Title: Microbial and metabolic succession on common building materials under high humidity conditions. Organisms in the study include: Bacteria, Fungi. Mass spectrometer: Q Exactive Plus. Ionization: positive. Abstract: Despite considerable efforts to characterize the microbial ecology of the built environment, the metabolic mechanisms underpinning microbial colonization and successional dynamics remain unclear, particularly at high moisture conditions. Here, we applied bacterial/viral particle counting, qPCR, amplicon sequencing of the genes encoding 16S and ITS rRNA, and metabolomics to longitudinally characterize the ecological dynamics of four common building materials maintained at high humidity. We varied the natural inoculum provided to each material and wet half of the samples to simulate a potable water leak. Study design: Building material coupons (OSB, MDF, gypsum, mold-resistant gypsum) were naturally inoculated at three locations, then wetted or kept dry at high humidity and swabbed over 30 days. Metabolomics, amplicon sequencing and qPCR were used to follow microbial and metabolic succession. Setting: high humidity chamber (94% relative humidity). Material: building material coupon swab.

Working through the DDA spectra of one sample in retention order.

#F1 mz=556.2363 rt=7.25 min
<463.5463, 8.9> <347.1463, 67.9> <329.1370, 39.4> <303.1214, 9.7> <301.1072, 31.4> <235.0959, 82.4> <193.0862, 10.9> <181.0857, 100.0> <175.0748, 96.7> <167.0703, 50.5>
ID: Assigned ions: 347.1463 C19H23O6+, 235.0959 C13H15O4+, 181.0857 C10H13O3+, 175.0748 C11H11O2+. Ion C26H38NO12+, likely [M+NH4]+ of C26H34O12; structure open. Class: 2-arylbenzofuran flavonoids. Estimated probability 0.91.

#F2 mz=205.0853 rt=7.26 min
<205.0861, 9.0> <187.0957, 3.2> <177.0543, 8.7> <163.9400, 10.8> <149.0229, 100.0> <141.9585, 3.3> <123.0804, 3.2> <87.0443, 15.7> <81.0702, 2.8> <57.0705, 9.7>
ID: Main product ions: 177.0543 C10H9O3+, 149.0229 C8H5O3+, 87.0443 C4H7O2+, 57.0705 C4H9+. Composition C12H13O3+; not identified further. Estimated probability 1.00.

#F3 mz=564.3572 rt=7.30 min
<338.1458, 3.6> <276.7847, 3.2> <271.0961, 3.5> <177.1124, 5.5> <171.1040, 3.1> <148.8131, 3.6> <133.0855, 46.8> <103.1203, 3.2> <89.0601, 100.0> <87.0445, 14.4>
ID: Fragment formulas: 177.1124 C8H17O4+, 133.0855 C6H13O3+, 89.0601 C4H9O2+, 87.0445 C4H7O2+. dodecaethylene glycol, OCCOCCOCCOCCOCCOCCOCCOCCOCCOCCOCCOCCO; C24H50O13, [M+NH4]+. No standard was run. Class: Organooxygen compounds. Estimated probability 0.95.
Chance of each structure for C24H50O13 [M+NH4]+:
- dodecaethylene glycol, OCCOCCOCCOCCOCCOCCOCCOCCOCCOCCOCCOCCO, p=0.95
- other, p=0.05

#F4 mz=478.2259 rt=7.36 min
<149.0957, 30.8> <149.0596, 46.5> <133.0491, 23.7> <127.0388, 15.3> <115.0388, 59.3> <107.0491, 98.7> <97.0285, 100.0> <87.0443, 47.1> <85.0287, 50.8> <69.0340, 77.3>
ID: Characteristic ions: 107.0491 hydroxybenzyl. C21H32O11, [M+NH4]+, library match (level 2). SMILES CC(CCc1ccc(O)cc1)OC1OC(COC2OCC(O)(CO)C2O)C(O)C(O)C1O Isomers are not excluded. Belongs to Lipids and lipid-like molecules / Fatty Acyls.

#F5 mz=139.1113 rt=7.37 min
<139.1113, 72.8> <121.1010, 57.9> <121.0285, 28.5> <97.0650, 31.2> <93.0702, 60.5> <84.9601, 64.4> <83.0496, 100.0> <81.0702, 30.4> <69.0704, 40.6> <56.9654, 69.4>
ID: Assigned ions: 121.1010 C9H13+, 93.0702 C7H9+, 83.0496 C5H7O+. Composition C9H15O+; not identified further. Estimated probability 1.00.
Chance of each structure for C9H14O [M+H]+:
- Trans,cis-2,6-Nonadienal, CCC=CCCC=CC=O, p=0.14
- 7-methyloct-6-en-1-yn-3-ol, C#CC(O)CCC=C(C)C, p=0.05
- CC(C)C1C=CC(=O)CC1, p=0.05
- other, p=0.76

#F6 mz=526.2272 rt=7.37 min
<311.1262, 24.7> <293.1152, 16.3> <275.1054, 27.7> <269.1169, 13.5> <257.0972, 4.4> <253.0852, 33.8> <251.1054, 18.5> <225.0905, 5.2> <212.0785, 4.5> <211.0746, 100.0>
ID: Fragment formulas: 275.1054 C19H15O2+, 253.0852 C16H13O3+, 211.0746 C14H11O2+. Ion C25H36NO11+, likely [M+NH4]+ of C25H32O11; structure open. Class: Diarylheptanoids. Estimated probability 0.95.

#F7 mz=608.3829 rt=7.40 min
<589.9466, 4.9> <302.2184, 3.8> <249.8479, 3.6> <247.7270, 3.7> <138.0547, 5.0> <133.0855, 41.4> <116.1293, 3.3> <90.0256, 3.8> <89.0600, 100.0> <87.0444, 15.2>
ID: Fragments: 133.0855 C6H13O3+, 89.0600 C4H9O2+, 87.0444 C4H7O2+. HO-PEG13-OH, OCCOCCOCCOCCOCCOCCOCCOCCOCCOCCOCCOCCOCCO; C26H54O14, [M+NH4]+. No standard was run. Class: Organooxygen compounds. Estimated probability 0.94.
Chance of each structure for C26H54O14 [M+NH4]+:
- HO-PEG13-OH, OCCOCCOCCOCCOCCOCCOCCOCCOCCOCCOCCOCCOCCO, p=0.94
- other, p=0.06

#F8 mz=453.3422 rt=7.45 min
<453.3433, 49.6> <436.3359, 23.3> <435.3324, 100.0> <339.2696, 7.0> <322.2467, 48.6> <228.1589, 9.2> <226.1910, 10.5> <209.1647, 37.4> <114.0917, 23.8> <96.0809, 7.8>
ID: Fragment formulas: 435.3324 C24H43N4O3+, 322.2467 C18H32N3O2+, 209.1647 C12H21N2O+. Composition C24H45N4O4+; not identified further. Class: Lactams. Estimated probability 0.98.

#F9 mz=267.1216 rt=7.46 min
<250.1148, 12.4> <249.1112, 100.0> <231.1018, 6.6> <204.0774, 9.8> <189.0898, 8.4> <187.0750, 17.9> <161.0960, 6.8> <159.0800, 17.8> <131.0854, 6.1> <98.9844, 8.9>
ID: Main product ions: 249.1112 C14H17O4+, 187.0750 C12H11O2+, 159.0800 C11H11O+. Ion C14H19O5+, likely [M+H]+ of C14H18O5; structure open. Estimated probability 0.93.

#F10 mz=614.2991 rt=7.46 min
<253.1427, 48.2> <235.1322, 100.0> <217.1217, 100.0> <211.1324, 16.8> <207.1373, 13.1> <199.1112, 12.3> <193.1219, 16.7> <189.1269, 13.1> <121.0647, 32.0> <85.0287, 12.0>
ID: Fragments: 253.1427 C14H21O4+, 235.1322 C14H19O3+, 217.1217 C14H17O2+. Ion C26H48NO15+, likely [M+NH4]+ of C26H44O15; structure open. Class: Fatty Acyls. Estimated probability 0.99.

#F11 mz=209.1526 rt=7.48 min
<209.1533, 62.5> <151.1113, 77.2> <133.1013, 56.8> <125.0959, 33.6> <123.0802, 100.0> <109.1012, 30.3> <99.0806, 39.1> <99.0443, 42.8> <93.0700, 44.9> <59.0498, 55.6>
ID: Peaks explained: 151.1113 C10H15O+, 123.0802 C8H11O+. Composition C13H21O2+; not identified further. Estimated probability 1.00.

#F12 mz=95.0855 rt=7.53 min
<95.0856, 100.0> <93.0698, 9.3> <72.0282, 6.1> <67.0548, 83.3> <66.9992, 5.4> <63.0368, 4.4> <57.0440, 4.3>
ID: Composition C7H11+; not identified further. Estimated probability 0.99.

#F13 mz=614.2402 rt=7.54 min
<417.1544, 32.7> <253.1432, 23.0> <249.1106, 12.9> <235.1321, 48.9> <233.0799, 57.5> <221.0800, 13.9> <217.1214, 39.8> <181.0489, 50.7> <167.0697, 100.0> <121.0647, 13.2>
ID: Main product ions: 233.0799 C13H13O4+, 181.0489 C9H9O4+, 167.0697 C9H11O3+. Ion C28H40NO14+, likely [M+NH4]+ of C28H36O14; structure open. Class: Lignan glycosides. Estimated probability 0.97.

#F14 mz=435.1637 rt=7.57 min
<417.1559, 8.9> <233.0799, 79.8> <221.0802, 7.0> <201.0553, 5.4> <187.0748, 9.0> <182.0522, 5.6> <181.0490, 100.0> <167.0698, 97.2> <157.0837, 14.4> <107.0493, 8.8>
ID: Peaks explained: 233.0799 C13H13O4+, 187.0748 C12H11O2+, 181.0490 C9H9O4+, 167.0698 C9H11O3+. Ion C22H27O9+, likely [M+H]+ of C22H26O9; structure open. Class: Furanoid lignans. Estimated probability 0.95.
Chance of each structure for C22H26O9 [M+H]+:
- Ciwujiatone, COc1cc(C(=O)C2COC(c3cc(OC)c(O)c(OC)c3)C2CO)cc(OC)c1O, p=0.45
- COc1cc(C2OCC3C2COC3(O)c2cc(OC)c(O)c(OC)c2)cc(OC)c1O (in silico), p=0.03
- other, p=0.52

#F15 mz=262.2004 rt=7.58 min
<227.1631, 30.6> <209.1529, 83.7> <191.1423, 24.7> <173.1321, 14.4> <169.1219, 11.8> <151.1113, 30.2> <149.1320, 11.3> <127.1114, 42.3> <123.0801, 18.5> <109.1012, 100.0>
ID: Assigned ions: 209.1529 C13H21O2+, 109.1012 C8H13+. Ion C13H28NO4+, likely [M+NH4]+ of C13H24O4; structure open. Estimated probability 0.99.
Chance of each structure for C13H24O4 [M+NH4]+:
- CC(=O)CCC(O)C1(C)CCC(C(C)(C)O)O1, p=0.11
- other, p=0.89

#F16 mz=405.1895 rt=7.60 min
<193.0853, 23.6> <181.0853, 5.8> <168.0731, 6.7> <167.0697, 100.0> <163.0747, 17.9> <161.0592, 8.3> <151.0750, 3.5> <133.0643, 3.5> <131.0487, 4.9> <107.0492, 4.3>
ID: Fragments: 193.0853 C11H13O3+, 167.0697 C9H11O3+, 163.0747 C10H11O2+. Composition C22H29O7+; not identified further. Estimated probability 1.00.

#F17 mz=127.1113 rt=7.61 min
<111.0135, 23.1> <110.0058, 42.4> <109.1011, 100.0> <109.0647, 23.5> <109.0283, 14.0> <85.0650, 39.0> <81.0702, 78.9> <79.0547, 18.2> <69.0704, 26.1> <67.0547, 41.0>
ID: Assigned ions: 109.1011 C8H13+, 85.0650 C5H9O+, 81.0702 C6H9+, 79.0547 C6H7+, 69.0704 C5H9+, 67.0547 C5H7+. Composition C8H15O+; not identified further. Estimated probability 1.00. Co-elutes with F15, which gives this ion as a fragment: possibly formed in the source.

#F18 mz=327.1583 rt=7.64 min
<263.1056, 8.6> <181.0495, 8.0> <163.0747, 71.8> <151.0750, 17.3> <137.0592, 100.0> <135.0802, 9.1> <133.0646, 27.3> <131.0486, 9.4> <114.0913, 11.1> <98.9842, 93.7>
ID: Assigned ions: 163.0747 C10H11O2+, 151.0750 C9H11O2+, 137.0592 C8H9O2+, 133.0646 C9H9O+. Composition C20H23O4+; not identified further. Estimated probability 1.00.
Chance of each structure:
- Secoisolariciresinol, COc1cc(CC(CO)C(CO)Cc2ccc(O)c(OC)c2)ccc1O as [M+H-2H2O]+, p=0.30
- CC=Cc1cc(OC)c2c(c1)C(C)C(c1ccc(O)c(OC)c1)O2 as [M+H]+, p=0.05
- other, p=0.65

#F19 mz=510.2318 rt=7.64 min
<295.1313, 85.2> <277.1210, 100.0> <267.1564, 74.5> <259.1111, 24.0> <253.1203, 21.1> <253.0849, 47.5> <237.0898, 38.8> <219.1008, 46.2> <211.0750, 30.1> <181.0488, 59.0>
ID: Assigned ions: 277.1210 C19H17O2+, 253.0849 C16H13O3+, 219.1008 C13H15O3+, 181.0488 C9H9O4+. Ion C25H36NO10+, likely [M+NH4]+ of C25H32O10; structure open. Estimated probability 0.98.

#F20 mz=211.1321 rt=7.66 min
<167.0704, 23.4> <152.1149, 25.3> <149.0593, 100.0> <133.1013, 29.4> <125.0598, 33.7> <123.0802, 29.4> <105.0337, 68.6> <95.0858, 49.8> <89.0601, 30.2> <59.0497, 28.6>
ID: Fragments: 149.0593 C9H9O2+, 105.0337 C7H5O+, 95.0858 C7H11+. Composition C12H19O3+; not identified further. Estimated probability 1.00.

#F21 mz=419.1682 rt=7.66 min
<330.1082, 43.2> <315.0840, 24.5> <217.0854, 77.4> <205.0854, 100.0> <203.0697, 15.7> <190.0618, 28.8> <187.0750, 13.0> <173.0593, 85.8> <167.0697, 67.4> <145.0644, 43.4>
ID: Assigned ions: 315.0840 C17H15O6+, 217.0854 C13H13O3+, 205.0854 C12H13O3+, 173.0593 C11H9O2+, 167.0697 C9H11O3+, 145.0644 C10H9O+. C22H26O8, [M+H]+: syringaresinol or an isomer (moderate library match). C1(c2cc(OC)c(O)c(OC)c2)OCC2C(c3cc(OC)c(O)c(OC)c3)OCC12. Class: Lignans, neolignans and related compounds / Furanoid lignans.

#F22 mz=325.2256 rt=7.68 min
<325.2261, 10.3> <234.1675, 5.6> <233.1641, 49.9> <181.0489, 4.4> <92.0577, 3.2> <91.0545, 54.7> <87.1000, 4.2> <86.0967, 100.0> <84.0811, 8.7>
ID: Main product ions: 91.0545 C7H7+, 86.0967 C5H12N+. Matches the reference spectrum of Denatonium. Formula C21H29N2O, ion [M]+, structure Cc1cccc(C)c1NC(=O)C[N+](CC)(CC)Cc1ccccc1. A positional isomer or stereoisomer could give the same spectrum. Class: Carboxylic acids and derivatives.

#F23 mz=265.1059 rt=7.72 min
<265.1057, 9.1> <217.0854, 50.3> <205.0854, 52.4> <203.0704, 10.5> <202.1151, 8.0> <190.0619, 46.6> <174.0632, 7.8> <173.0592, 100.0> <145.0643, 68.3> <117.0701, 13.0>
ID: Fragment formulas: 205.0854 C12H13O3+, 173.0592 C11H9O2+, 145.0643 C10H9O+. Composition C14H17O5+; not identified further. Estimated probability 1.00.

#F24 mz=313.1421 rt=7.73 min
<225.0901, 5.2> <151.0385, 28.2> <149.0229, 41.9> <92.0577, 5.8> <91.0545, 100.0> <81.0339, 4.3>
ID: [M+H]+ of C19H20O4: Benzyl butyl phthalate, CCCCOC(=O)c1ccccc1C(=O)OCc1ccccc1, or an isomer much like it. Class: Benzene and substituted derivatives. Estimated probability 0.95.
Chance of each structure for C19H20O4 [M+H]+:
- Benzyl butyl phthalate, CCCCOC(=O)c1ccccc1C(=O)OCc1ccccc1, p=0.47
- other, p=0.53

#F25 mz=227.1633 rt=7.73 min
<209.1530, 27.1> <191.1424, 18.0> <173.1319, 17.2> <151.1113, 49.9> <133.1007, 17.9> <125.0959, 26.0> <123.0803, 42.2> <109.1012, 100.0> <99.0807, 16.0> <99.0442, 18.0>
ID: Assigned ions: 151.1113 C10H15O+, 109.1012 C8H13+. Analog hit: 7-methylidene-10-oxo-4-propan-2-ylundec-5-enoic acid | C=C(C=CC(CCC(=O)O)C(C)C)CCC(C)=O | [M+H]+ | delta -26.0157 | -C2H2. So [M+H]+ of C13H22O3. Treat the relationship as a lead only.

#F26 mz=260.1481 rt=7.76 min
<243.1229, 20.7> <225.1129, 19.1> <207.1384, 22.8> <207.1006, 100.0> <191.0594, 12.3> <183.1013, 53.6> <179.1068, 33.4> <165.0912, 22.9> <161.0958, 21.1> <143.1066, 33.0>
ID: Main product ions: 207.1006 C12H15O3+, 183.1013 C10H15O3+, 179.1068 C11H15O2+, 165.0912 C10H13O2+, 161.0958 C11H13O+, 143.1066 C8H15O2+. Composition C12H22NO5+; not identified further. Estimated probability 1.00.

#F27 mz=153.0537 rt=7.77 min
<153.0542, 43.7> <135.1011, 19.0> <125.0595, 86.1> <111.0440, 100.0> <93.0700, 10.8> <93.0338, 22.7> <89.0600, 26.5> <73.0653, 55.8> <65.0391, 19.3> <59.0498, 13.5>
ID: Fragment formulas: 125.0595 C7H9O2+, 111.0440 C6H7O2+, 93.0338 C6H5O+. Composition C8H9O3+; not identified further. Estimated probability 1.00.

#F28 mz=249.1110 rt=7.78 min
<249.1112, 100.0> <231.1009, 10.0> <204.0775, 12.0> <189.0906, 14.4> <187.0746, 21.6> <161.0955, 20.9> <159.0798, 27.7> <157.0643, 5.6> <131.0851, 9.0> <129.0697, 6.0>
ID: Fragments: 231.1009 C14H15O3+, 189.0906 C12H13O2+, 187.0746 C12H11O2+, 161.0955 C11H13O+, 159.0798 C11H11O+, 131.0851 C10H11+. Composition C14H17O4+; not identified further. Estimated probability 1.00.

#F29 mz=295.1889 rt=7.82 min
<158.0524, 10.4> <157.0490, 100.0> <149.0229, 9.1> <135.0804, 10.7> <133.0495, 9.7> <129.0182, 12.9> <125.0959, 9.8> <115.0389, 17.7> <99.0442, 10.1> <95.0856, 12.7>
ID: Peaks explained: 157.0490 C7H9O4+, 129.0182 C5H5O4+, 115.0389 C5H7O3+. Ion C17H27O4+, likely [M+H]+ of C17H26O4; structure open. Estimated probability 0.91.

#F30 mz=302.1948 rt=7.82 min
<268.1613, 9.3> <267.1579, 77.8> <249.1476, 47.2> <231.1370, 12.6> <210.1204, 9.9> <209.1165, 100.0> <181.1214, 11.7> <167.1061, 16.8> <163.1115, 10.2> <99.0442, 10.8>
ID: Fragments: 267.1579 C15H23O4+, 249.1476 C15H21O3+, 209.1165 C12H17O3+. Ion C15H28NO5+, likely [M+NH4]+ of C15H24O5; structure open. Estimated probability 0.97.

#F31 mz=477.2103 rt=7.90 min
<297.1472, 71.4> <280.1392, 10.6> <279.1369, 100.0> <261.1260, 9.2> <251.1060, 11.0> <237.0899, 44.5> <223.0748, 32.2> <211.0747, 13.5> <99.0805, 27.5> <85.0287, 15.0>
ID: Ion C25H33O9+, likely [M+H]+ of C25H32O9; structure open. Estimated probability 0.96.

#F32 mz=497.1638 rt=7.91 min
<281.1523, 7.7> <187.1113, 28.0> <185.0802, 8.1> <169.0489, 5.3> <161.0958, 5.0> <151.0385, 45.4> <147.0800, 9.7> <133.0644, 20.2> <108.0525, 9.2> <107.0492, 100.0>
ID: Fragment formulas: 187.1113 C13H15O+, 185.0802 C9H13O4+, 151.0385 C8H7O3+, 147.0800 C10H11O+, 133.0644 C9H9O+, 107.0492 C7H7O+. Ion C23H29O12+, likely [M+H]+ of C23H28O12; structure open. Class: Tannins. Estimated probability 0.99.
Chance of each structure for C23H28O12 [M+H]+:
- COc1cc(C(=O)OCC2OC(Oc3cc(OC)c(OC)c(OC)c3)C(O)C(O)C2O)ccc1O, p=0.13
- other, p=0.87

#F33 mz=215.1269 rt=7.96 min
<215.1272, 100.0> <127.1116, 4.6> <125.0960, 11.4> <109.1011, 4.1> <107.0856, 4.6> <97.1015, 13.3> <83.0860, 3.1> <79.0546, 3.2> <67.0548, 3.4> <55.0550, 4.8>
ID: Peaks explained: 127.1116 C8H15O+, 125.0960 C8H13O+, 109.1011 C8H13+, 107.0856 C8H11+, 97.1015 C7H13+, 55.0550 C4H7+. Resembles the [M+H]+ spectrum of Azelaic acid (O=C(O)CCCCCCCC(=O)O, m/z 189.1121); the precursor differs by +C2H2. That gives C11H18O4 ([M+H]+). Likely change: C2H2 more (two carbons and a double bond). The formula is firmer than the structure.

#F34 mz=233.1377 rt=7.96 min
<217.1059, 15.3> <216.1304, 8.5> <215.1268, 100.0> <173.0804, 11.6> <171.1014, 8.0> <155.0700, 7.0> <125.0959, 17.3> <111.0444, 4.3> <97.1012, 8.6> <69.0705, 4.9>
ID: Peaks explained: 217.1059 C10H17O5+, 215.1268 C11H19O4+, 173.0804 C8H13O4+, 171.1014 C9H15O3+, 125.0959 C8H13O+, 97.1012 C7H13+. Ion C11H21O5+, likely [M+H]+ of C11H20O5; structure open. Estimated probability 0.83.

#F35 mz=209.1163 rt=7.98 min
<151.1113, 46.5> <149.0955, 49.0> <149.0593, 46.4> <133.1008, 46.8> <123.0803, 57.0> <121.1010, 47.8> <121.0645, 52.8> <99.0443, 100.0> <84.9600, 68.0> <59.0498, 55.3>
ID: Main product ions: 149.0955 C10H13O+, 123.0803 C8H11O+, 121.1010 C9H13+, 121.0645 C8H9O+, 99.0443 C5H7O2+, 59.0498 C3H7O+. Composition C12H17O3+; not identified further. Estimated probability 0.99.

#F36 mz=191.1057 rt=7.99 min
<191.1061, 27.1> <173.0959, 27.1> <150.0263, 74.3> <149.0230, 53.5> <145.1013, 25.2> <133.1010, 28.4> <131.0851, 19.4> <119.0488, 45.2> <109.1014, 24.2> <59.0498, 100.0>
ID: Fragments: 133.1010 C10H13+, 119.0488 C8H7O+, 59.0498 C3H7O+. Composition C12H15O2+; not identified further. Estimated probability 0.98.

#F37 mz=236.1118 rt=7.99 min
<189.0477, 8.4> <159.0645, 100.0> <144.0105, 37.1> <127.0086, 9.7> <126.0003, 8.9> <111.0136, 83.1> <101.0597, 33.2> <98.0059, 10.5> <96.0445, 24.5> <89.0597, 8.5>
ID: Fragments: 159.0645 C7H11O4+, 101.0597 C5H9O2+, 89.0597 C4H9O2+. Composition C9H18NO6+; not identified further. Estimated probability 1.00.

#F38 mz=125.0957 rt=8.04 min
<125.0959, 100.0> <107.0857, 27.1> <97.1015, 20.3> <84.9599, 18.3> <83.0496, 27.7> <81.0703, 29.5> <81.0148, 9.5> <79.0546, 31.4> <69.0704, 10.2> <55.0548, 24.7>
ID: Assigned ions: 81.0703 C6H9+, 79.0546 C6H7+. Composition C8H13O+; not identified further. May be an in-source fragment. Estimated probability 1.00.
